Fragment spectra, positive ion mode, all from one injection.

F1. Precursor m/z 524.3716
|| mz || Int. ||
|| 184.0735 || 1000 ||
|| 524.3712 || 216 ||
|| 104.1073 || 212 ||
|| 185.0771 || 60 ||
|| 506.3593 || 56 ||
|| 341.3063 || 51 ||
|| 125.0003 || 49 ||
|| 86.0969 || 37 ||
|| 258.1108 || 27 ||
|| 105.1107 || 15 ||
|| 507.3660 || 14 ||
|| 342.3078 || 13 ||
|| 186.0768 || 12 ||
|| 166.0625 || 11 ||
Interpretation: Fragments are those of a lysophosphatidylcholine. Mass fits LPC 18:0, C26H54NO7P, as [M+H]+. tR 421 s.
Annotated peaks: 104.1073 C5H14NO+; 125.0003 C2H6O4P+; 184.0735 C5H15NO4P+; 341.3063 C21H41O3+; 506.3593 C26H53NO6P+ (loss of H2O); 524.3712 C26H55NO7P+ precursor

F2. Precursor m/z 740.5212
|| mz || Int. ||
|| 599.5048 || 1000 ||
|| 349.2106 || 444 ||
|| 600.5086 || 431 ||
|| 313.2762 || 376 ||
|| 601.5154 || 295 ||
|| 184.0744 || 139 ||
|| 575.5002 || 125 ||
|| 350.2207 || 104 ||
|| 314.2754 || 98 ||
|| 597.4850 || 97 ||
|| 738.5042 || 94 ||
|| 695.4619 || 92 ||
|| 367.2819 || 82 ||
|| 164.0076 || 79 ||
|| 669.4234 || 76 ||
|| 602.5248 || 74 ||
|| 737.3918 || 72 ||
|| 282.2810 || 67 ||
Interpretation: Composition C41H75NO8P+; not identified further. Confidence 1.00. tR 478 s.
Annotated peaks: 184.0744 C5H15NO4P+; 313.2762 C22H35N+•; 597.4850 C32H70O7P+; 599.5048 C39H67O4+

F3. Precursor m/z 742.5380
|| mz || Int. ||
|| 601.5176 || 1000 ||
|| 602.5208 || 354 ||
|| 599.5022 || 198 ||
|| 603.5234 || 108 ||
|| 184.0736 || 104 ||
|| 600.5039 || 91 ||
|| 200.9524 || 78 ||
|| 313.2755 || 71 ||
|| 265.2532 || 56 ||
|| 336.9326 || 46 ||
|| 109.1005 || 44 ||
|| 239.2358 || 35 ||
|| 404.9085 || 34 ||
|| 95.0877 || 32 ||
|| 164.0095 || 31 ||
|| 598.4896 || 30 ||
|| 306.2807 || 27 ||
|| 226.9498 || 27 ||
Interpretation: Composition C41H77NO8P+; not identified further. Confidence 0.99. tR 524 s.
Annotated peaks: 109.1005 C8H13+; 184.0736 C5H15NO4P+; 265.2532 C18H33O+; 313.2755 C19H37O3+; 599.5022 C39H67O4+; 601.5176 C39H69O4+

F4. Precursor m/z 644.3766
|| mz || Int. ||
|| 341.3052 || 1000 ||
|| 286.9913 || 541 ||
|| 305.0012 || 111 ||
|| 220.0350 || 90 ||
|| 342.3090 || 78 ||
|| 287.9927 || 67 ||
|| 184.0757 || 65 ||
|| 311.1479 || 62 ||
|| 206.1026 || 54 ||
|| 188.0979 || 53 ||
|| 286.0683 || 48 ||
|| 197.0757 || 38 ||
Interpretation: Composition C29H59NO12P+; not identified further. Class: Glycerophospholipids. Confidence 0.99. tR 402 s.
Annotated peaks: 184.0757 C12H10NO+; 206.1026 C8H16NO5+; 286.0683 C8H17NO8P+; 341.3052 C21H41O3+

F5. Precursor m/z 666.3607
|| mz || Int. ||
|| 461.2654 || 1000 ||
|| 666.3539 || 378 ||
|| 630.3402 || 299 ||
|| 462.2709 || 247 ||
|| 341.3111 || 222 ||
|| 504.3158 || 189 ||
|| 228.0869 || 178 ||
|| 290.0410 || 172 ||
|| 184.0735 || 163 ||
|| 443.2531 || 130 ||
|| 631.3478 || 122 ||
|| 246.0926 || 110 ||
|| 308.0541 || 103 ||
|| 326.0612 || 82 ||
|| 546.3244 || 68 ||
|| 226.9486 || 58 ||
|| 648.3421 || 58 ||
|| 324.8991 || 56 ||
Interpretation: Likely formula C29H58NO12P ([M+Na]+, ion C29H58NNaO12P+). Class: Glycerophospholipids. Confidence 0.96. tR 409 s.
Possible structures for C29H58NO12P [M+Na]+ (probability): CCCCCCCCCCCCCCCCCC(=O)OCC(O)COP(=O)(O)OCCNCC1(O)OCC(O)C(O)C1O, p=0.11; CCCCCCCCCCCCCCCCCC(=O)OCC(O)COP(=O)(O)OCCNC1OC(CO)C(O)C(O)C1O (in silico), p=0.05; CCCCCCCCCCCCCCCCCC(=O)OC(CO)COP(=O)(O)OCCNCC1(O)OCC(O)C(O)C1O, p=0.04; other, p=0.80
Annotated peaks: 228.0869 C10H14NO5+; 246.0926 C17H12NO+; 290.0410 C8H14NNaO7P+; 443.2531 C21H41NaO6P+; 666.3539 C29H58NNaO12P+ precursor

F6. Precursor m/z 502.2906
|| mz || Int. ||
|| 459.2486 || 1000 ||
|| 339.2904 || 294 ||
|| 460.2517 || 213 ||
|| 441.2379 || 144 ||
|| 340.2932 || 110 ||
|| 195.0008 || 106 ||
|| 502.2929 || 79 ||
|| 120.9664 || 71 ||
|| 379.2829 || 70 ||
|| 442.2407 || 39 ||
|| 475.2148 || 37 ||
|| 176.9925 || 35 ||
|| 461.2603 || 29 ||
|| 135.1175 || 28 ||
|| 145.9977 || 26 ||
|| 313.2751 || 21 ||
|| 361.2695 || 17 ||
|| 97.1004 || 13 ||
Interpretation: C23H46NO7P, seen as [M+Na]+: LPE 18:1. tR 394 s.
Annotated peaks: 97.1004 C7H13+; 135.1175 C10H15+; 145.9977 C2H6NNaO3P+; 176.9925 C3H7NaO5P+; 339.2904 C21H39O3+; 379.2829 C21H40NaO4+; 441.2379 C21H39NaO6P+ (loss of C2H7NO); 459.2486 C21H41NaO7P+ (loss of C2H5N); 502.2929 C23H46NNaO7P+ precursor

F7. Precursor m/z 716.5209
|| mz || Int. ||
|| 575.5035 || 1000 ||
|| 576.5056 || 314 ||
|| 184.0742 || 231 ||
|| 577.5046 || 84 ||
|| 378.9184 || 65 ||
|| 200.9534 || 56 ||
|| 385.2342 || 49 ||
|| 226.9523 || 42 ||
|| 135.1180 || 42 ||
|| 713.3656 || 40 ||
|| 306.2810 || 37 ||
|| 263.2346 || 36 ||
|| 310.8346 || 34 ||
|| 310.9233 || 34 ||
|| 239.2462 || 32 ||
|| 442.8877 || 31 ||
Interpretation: Composition C39H75NO8P+; not identified further. Class: Glycerophospholipids. Confidence 1.00. tR 525 s.
Annotated peaks: 135.1180 C10H15+; 184.0742 C5H15NO4P+; 385.2342 C17H38O7P+; 575.5035 C37H67O4+

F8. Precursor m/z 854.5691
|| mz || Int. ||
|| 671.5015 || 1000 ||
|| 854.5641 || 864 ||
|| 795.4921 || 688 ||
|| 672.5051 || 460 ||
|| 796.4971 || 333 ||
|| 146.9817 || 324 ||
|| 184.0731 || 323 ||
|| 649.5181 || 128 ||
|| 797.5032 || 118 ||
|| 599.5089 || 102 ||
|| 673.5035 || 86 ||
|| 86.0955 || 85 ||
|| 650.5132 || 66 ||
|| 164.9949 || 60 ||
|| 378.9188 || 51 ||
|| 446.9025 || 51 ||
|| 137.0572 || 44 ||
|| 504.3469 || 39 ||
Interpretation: Likely formula C48H82NO8P ([M+Na]+, ion C48H82NNaO8P+). Confidence 0.95. tR 537 s.
Annotated peaks: 137.0572 C6H10NaO2+; 146.9817 C2H5NaO4P+; 599.5089 C42H65NO+•; 795.4921 C45H73NaO8P+ (loss of C3H9N); 854.5641 C48H82NNaO8P+ precursor

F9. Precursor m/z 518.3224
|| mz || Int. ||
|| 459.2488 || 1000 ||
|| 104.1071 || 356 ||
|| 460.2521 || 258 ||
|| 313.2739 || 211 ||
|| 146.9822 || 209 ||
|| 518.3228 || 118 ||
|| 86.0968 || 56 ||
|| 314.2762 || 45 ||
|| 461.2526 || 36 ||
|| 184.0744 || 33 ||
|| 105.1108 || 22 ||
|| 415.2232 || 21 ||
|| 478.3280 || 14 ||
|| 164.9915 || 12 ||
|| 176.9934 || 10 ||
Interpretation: [M+Na]+ of C24H50NO7P. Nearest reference: LPC 16:0; the fit is partial. tR 387 s.
Annotated peaks: 86.0968 C5H12N+; 104.1071 C5H14NO+; 146.9822 C2H5NaO4P+; 176.9934 C3H7NaO5P+; 313.2739 C19H37O3+; 415.2232 C19H37NaO6P+; 459.2488 C21H41NaO7P+ (loss of C3H9N); 518.3228 C24H50NNaO7P+ precursor

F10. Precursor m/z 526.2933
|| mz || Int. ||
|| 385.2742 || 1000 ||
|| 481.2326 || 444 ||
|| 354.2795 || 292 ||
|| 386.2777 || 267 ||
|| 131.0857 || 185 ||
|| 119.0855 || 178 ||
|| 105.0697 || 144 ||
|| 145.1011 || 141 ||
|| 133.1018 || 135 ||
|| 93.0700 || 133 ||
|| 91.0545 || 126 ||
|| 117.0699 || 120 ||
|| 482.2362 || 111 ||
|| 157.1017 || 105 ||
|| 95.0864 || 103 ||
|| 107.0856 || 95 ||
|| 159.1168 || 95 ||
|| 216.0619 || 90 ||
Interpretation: LPE 22:6, C27H44NO7P, [M+H]+; lysophosphatidylethanolamine by its class-specific fragments. tR 374 s.
Annotated peaks: 91.0545 C7H7+; 93.0700 C7H9+; 95.0864 C7H11+; 105.0697 C8H9+; 107.0856 C8H11+; 117.0699 C9H9+; 119.0855 C9H11+; 131.0857 C10H11+; 133.1018 C10H13+; 145.1011 C11H13+; 157.1017 C12H13+; 159.1168 C12H15+; 354.2795 C24H36NO+; 385.2742 C25H37O3+

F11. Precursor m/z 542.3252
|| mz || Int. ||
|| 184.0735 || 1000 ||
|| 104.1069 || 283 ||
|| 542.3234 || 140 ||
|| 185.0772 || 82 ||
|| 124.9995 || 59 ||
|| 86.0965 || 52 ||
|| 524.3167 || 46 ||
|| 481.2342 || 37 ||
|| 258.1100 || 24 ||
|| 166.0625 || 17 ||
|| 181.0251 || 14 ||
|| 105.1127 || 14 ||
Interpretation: Lipid: LPC 20:5 (C28H48NO7P, [M+H]+). tR 359 s.
Annotated peaks: 86.0965 C5H12N+; 104.1069 C5H14NO+; 124.9995 C2H6O4P+; 184.0735 C5H15NO4P+; 524.3167 C28H47NO6P+ (loss of H2O); 542.3234 C28H49NO7P+ precursor

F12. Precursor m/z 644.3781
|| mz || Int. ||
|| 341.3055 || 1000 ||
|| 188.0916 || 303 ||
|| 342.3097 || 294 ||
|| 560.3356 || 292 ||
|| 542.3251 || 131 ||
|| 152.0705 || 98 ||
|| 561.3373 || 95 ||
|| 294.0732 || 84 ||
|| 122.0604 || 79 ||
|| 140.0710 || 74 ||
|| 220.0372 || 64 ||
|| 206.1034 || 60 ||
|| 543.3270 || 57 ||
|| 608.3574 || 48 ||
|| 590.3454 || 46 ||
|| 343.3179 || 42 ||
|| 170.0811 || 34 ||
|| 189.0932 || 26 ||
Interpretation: Likely formula C29H58NO12P ([M+H]+, ion C29H59NO12P+). Class: Glycerophospholipids. Confidence 0.95. tR 408 s.
Possible structures for C29H58NO12P [M+H]+ (probability): CCCCCCCCCCCCCCCCCC(=O)OCC(O)COP(=O)(O)OCCNCC1(O)OCC(O)C(O)C1O, p=0.32; CCCCCCCCCCCCCCCCCC(=O)OC(CO)COP(=O)(O)OCCNCC1(O)OCC(O)C(O)C1O, p=0.17; other, p=0.51
Annotated peaks: 122.0604 C7H8NO+; 140.0710 C7H10NO2+; 152.0705 C8H10NO2+; 188.0916 C8H14NO4+; 206.1034 C8H16NO5+; 220.0372 C7H11NO5P+; 294.0732 C10H17NO7P+; 341.3055 C21H41O3+; 542.3251 C28H49NO7P+; 560.3356 C28H51NO8P+ (loss of CH8O4); 590.3454 C29H53NO9P+ (loss of 3 H2O); 608.3574 C29H55NO10P+ (loss of 2 H2O)

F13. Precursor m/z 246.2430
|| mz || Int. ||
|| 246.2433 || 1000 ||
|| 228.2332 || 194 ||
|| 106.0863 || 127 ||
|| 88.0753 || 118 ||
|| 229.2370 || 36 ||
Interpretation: Composition C14H32NO2+; not identified further. Confidence 1.00. tR 272 s.
Annotated peaks: 228.2332 C14H30NO+ (loss of H2O); 246.2433 C14H32NO2+ precursor

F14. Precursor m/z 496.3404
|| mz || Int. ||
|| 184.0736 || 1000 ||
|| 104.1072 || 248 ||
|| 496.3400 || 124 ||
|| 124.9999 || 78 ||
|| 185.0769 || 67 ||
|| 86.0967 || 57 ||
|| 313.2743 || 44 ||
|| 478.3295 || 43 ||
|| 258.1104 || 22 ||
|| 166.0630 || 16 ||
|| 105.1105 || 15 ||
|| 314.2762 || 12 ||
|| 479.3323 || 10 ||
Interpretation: lysophosphatidylcholine; LPC 16:0; C24H50NO7P; [M+H]+. tR 387 s.
Annotated peaks: 86.0967 C5H12N+; 104.1072 C5H14NO+; 124.9999 C2H6O4P+; 184.0736 C5H15NO4P+; 313.2743 C19H37O3+; 478.3295 C24H49NO6P+ (loss of H2O); 496.3400 C24H51NO7P+ precursor

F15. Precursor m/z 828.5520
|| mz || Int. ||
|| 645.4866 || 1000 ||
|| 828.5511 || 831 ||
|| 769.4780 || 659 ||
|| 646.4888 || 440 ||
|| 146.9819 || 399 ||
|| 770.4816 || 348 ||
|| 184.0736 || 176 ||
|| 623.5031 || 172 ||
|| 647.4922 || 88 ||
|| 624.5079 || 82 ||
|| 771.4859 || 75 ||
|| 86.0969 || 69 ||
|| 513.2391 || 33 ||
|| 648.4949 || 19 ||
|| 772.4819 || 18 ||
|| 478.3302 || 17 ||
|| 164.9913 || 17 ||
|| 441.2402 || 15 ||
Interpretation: Composition C46H80NNaO8P+; not identified further. Confidence 0.98. tR 529 s.
Annotated peaks: 86.0969 C5H12N+; 146.9819 C2H5NaO4P+; 769.4780 C43H71NaO8P+ (loss of C3H9N); 828.5511 C46H80NNaO8P+ precursor

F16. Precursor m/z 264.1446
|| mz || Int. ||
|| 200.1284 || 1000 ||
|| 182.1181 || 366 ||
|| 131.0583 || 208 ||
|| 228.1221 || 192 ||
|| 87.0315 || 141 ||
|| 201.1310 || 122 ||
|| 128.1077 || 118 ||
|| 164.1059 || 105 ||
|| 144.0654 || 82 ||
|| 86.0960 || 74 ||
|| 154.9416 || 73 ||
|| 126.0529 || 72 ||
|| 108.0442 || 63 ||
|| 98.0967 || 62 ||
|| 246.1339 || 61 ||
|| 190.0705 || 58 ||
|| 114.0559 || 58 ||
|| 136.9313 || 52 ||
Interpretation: Likely formula C11H21NO6 ([M+H]+, ion C11H22NO6+). Class: Carboxylic acids and derivatives. Confidence 0.98. tR 24 s.
Possible structures for C11H21NO6 [M+H]+ (probability): CC(C)CC(NCC(=O)C(O)C(O)CO)C(=O)O, p=0.19; CC(C)CC(NCC1(O)OCC(O)C1O)C(=O)O (in silico), p=0.16; other, p=0.65
Annotated peaks: 86.0960 C5H12N+; 98.0967 C6H12N+; 108.0442 C6H6NO+; 114.0559 C5H8NO2+; 128.1077 C7H14NO+; 144.0654 C6H10NO3+; 182.1181 C10H16NO2+ (loss of CH6O4); 190.0705 C7H12NO5+ (loss of C4H10O); 200.1284 C10H18NO3+ (loss of CH2O2 + H2O); 246.1339 C11H20NO5+ (loss of H2O)

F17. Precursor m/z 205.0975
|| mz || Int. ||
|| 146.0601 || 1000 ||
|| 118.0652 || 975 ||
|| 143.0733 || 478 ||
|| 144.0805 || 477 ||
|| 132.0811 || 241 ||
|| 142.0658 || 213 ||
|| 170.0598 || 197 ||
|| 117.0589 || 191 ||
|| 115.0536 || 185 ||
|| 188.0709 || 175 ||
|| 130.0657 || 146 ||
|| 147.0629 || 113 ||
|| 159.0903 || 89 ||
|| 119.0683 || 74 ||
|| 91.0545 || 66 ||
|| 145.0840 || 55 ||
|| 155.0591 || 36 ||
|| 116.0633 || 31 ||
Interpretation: [M+H]+ of Tryptophan (C11H12N2O2); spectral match. NC(Cc1c[nH]c2ccccc12)C(=O)O. tR 59 s.
Annotated peaks: 91.0545 C7H7+; 115.0536 C9H7+ (loss of C2H6N2O2); 118.0652 C8H8N+ (loss of C3H5NO2); 130.0657 C9H8N+ indolylmethyl (quinolinium); 132.0811 C9H10N+ (loss of C2H3NO2); 142.0658 C10H8N+ (loss of CH5NO2); 143.0733 C10H9N+•; 144.0805 C10H10N+ (loss of CH3NO2); 146.0601 C9H8NO+ (loss of C2H5NO); 170.0598 C11H8NO+ (loss of H2O + NH3); 188.0709 C11H10NO2+ (loss of NH3)

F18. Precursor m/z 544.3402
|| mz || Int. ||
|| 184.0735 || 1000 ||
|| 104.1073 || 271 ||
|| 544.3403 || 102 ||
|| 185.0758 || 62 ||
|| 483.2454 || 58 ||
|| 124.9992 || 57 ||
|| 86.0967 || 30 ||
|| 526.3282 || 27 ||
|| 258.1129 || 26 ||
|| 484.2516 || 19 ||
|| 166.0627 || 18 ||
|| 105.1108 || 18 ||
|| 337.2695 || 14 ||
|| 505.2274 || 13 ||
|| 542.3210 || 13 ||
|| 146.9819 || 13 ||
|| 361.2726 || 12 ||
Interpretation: [M+H]+ of LPC 20:4, C28H50NO7P (rule-based lipid annotation). Double-bond position and branching are not determined. tR 377 s.
Annotated peaks: 104.1073 C5H14NO+; 124.9992 C2H6O4P+; 184.0735 C5H15NO4P+; 544.3403 C28H51NO7P+ precursor

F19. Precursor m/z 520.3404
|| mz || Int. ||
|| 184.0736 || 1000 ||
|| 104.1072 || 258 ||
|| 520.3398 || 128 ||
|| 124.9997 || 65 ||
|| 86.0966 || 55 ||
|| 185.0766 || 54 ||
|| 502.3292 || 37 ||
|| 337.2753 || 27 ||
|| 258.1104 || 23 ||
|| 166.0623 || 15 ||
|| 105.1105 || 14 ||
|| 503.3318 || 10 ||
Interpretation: lysophosphatidylcholine; LPC 18:2; C26H50NO7P; [M+H]+. tR 375 s.
Annotated peaks: 86.0966 C5H12N+; 104.1072 C5H14NO+; 124.9997 C2H6O4P+; 184.0736 C5H15NO4P+; 520.3398 C26H51NO7P+ precursor

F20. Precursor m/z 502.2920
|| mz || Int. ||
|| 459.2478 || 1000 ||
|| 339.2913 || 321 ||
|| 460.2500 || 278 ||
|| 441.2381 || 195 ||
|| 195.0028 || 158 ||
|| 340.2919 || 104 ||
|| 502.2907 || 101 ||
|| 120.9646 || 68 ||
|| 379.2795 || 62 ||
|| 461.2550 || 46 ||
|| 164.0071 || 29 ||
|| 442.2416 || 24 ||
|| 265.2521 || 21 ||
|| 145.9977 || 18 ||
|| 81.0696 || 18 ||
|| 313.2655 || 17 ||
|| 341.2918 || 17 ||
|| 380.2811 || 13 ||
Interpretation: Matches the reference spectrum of LPE 18:1: C23H46NO7P, ion [M+Na]+. tR 392 s.
Annotated peaks: 81.0696 C6H9+; 145.9977 C2H6NNaO3P+; 195.0028 C3H9NaO6P+; 339.2913 C21H39O3+; 441.2381 C21H39NaO6P+ (loss of C2H7NO); 459.2478 C21H41NaO7P+ (loss of C2H5N); 502.2907 C23H46NNaO7P+ precursor

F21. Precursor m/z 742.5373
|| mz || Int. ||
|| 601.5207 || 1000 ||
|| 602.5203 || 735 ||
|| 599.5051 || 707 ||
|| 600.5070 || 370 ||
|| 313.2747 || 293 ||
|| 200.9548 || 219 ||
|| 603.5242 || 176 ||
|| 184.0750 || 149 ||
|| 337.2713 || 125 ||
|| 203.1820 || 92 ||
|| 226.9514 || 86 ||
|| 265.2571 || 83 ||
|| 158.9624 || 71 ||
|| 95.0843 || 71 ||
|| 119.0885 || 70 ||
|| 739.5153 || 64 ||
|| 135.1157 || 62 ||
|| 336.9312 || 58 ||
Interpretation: Composition C41H77NO8P+; not identified further. Confidence 0.99. tR 494 s.
Annotated peaks: 184.0750 C12H10NO+; 313.2747 C19H37O3+; 599.5051 C39H67O4+; 601.5207 C39H69O4+

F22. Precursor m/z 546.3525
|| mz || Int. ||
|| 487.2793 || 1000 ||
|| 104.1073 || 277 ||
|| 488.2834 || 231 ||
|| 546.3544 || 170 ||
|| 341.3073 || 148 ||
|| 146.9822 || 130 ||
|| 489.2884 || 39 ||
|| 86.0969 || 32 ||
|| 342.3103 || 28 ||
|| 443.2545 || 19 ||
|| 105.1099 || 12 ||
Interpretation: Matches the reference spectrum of LPC 18:0: C26H54NO7P, ion [M+Na]+. tR 422 s.
Annotated peaks: 86.0969 C5H12N+; 104.1073 C5H14NO+; 146.9822 C2H5NaO4P+; 487.2793 C23H45NaO7P+ (loss of C3H9N); 546.3544 C26H54NNaO7P+ precursor

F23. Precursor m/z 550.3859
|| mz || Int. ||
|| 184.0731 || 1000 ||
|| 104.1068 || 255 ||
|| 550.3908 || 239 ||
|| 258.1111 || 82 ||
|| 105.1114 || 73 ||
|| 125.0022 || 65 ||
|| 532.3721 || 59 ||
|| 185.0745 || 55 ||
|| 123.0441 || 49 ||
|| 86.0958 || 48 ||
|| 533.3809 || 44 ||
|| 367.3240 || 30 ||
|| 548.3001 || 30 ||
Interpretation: lysophosphatidylcholine; LPC 20:1; C28H56NO7P; [M+H]+. tR 431 s.
Annotated peaks: 86.0958 C5H12N+; 104.1068 C5H14NO+; 123.0441 C7H7O2+; 184.0731 C5H15NO4P+; 258.1111 C8H21NO6P+; 550.3908 C28H57NO7P+ precursor

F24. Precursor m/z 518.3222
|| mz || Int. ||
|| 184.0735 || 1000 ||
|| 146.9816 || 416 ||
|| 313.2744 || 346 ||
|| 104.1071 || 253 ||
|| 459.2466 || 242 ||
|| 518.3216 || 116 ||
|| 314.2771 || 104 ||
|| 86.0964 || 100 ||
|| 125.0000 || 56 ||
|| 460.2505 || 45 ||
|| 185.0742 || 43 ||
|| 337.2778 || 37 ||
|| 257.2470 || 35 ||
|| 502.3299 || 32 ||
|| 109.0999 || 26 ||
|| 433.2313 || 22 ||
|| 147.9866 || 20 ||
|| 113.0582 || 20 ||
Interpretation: Composition C24H50NNaO7P+; not identified further. Confidence 1.00. tR 381 s.
Annotated peaks: 86.0964 C5H12N+; 104.1071 C5H14NO+; 146.9816 C2H5NaO4P+; 313.2744 C19H37O3+; 518.3216 C24H50NNaO7P+ precursor

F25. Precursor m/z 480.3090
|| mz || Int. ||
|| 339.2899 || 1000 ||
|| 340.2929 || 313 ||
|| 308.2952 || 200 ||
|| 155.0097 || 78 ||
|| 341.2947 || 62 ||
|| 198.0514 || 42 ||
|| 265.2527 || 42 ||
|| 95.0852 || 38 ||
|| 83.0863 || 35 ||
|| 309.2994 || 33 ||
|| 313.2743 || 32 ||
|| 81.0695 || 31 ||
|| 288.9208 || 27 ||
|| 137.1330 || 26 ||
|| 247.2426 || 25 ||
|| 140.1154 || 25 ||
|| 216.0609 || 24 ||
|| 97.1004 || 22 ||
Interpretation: Fragments are those of a lysophosphatidylethanolamine. Mass fits LPE 18:1, C23H46NO7P, as [M+H]+. tR 392 s.
Annotated peaks: 155.0097 C3H8O5P+; 265.2527 C18H33O+; 308.2952 C20H38NO+; 339.2899 C21H39O3+

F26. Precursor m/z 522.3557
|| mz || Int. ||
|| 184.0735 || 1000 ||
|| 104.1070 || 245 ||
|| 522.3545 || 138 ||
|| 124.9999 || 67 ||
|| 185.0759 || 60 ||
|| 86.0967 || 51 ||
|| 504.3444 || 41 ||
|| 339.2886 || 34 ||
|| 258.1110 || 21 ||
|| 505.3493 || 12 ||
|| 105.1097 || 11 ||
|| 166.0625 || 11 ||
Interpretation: LPC 18:1, C26H52NO7P, [M+H]+; lysophosphatidylcholine by its class-specific fragments. The chain is known only by its carbons and double bonds. tR 397 s.
Annotated peaks: 86.0967 C5H12N+; 104.1070 C5H14NO+; 124.9999 C2H6O4P+; 184.0735 C5H15NO4P+; 504.3444 C26H51NO6P+ (loss of H2O); 522.3545 C26H53NO7P+ precursor

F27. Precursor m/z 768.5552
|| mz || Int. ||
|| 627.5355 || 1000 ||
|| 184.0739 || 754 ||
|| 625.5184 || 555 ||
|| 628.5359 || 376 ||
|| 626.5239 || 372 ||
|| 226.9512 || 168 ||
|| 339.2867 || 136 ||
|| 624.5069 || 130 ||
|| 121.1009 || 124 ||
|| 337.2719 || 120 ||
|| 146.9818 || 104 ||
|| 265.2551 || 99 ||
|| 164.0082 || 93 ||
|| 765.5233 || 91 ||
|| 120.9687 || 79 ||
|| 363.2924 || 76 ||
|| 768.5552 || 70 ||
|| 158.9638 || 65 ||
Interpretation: Composition C43H79NO8P+; not identified further. Confidence 0.99. tR 533 s.
Annotated peaks: 120.9687 C2H2O4P+; 121.1009 C9H13+; 184.0739 C5H15NO4P+; 627.5355 C41H71O4+; 768.5552 C43H79NO8P+ precursor

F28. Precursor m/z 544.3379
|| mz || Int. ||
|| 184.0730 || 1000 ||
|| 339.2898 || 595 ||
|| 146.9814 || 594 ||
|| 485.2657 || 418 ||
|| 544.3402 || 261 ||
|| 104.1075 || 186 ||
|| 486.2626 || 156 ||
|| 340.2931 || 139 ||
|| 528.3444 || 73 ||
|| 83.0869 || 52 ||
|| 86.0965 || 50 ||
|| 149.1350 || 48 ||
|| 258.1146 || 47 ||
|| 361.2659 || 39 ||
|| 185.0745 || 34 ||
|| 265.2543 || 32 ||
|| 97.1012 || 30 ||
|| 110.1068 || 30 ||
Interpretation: Composition C26H52NNaO7P+; not identified further. Confidence 0.95. tR 390 s.
Annotated peaks: 86.0965 C5H12N+; 104.1075 C5H14NO+; 146.9814 C2H5NaO4P+; 339.2898 C21H39O3+; 485.2657 C23H43NaO7P+ (loss of C3H9N); 544.3402 C26H52NNaO7P+ precursor

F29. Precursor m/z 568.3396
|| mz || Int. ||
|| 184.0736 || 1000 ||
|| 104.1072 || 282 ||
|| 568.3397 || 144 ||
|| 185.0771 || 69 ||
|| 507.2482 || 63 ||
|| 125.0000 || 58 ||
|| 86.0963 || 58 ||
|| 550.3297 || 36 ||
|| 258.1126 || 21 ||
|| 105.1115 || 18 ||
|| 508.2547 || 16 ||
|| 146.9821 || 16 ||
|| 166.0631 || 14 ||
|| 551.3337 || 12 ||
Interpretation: [M+H]+ of LPC 22:6, C30H50NO7P (rule-based lipid annotation). tR 377 s.
Annotated peaks: 86.0963 C5H12N+; 104.1072 C5H14NO+; 125.0000 C2H6O4P+; 184.0736 C5H15NO4P+; 568.3397 C30H51NO7P+ precursor

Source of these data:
Organism: Mus musculus
MS platform: maXis
Preparation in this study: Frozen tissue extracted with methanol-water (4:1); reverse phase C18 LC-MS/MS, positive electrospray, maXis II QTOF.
Sex: male
Medium: normal chow
Method: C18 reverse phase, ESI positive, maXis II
Latitude and longitude as deposited: 32.88 N, 117.23 W
Treatment: gavage of labeled Phe-CA
Extract: methanol-water (4:1)
Material: liver
Study: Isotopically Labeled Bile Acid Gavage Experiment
